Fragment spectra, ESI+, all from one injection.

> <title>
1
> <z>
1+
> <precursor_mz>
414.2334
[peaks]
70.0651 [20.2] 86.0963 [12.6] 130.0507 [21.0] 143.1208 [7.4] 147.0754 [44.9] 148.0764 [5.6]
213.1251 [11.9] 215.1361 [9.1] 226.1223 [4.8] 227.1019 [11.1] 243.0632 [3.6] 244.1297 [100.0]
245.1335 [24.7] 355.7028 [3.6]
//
C18H32N5O6+; most likely C18H31N5O6 as [M+H]+. No structure assigned. RT 1.8 min.
Chance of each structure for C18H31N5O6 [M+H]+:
- CCC(C)C(NC(=O)CN)C(=O)N1CCCC1C(=O)NC(CCC(N)=O)C(=O)O (in silico), p=6%
- CC(C)CC(NC(=O)CN)C(=O)N1CCCC1C(=O)NC(CCC(N)=O)C(=O)O (in silico), p=4%
- not listed, p=90%

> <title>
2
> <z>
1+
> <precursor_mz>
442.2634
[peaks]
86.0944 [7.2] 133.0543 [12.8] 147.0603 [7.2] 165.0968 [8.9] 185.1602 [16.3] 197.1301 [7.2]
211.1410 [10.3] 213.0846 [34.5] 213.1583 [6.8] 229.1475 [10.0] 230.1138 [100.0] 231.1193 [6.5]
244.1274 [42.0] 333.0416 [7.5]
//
Peaks explained: 230.1138 C9H16N3O4+, 211.1410 C6H19N4O4+, 165.0968 C4H13N4O3+. C20H36N5O6+; most likely C20H35N5O6 as [M+H]+. No structure assigned. RT 1.6 min.
Chance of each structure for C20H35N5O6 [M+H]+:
- CCC(C)C(N)C(=O)NC(C(=O)N1CCCC1C(=O)NC(CC(N)=O)C(=O)O)C(C)C (in silico), p=8%
- CC(C)CC(N)C(=O)NC(C(=O)N1CCCC1C(=O)NC(CC(N)=O)C(=O)O)C(C)C (in silico), p=4%
- not listed, p=88%

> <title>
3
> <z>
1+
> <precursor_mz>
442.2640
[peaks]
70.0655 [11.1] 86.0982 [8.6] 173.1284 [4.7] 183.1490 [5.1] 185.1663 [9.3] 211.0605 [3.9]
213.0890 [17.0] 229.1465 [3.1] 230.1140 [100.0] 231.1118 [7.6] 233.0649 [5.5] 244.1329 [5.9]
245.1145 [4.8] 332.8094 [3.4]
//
C20H36N5O6+; most likely C20H35N5O6 as [M+H]+. No structure assigned. RT 1.6 min.
Chance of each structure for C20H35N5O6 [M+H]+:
- CCC(C)C(N)C(=O)NC(C(=O)N1CCCC1C(=O)NC(CC(N)=O)C(=O)O)C(C)C (in silico), p=10%
- CC(C)CC(N)C(=O)NC(C(=O)N1CCCC1C(=O)NC(CC(N)=O)C(=O)O)C(C)C (in silico), p=7%
- not listed, p=83%

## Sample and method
Source: Pseudomonas aeruginosa
Mass spectrometer: microTOF LC
Sample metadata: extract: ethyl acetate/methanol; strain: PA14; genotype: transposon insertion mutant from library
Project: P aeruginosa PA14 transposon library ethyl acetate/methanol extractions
Tags: proteomics
Accession: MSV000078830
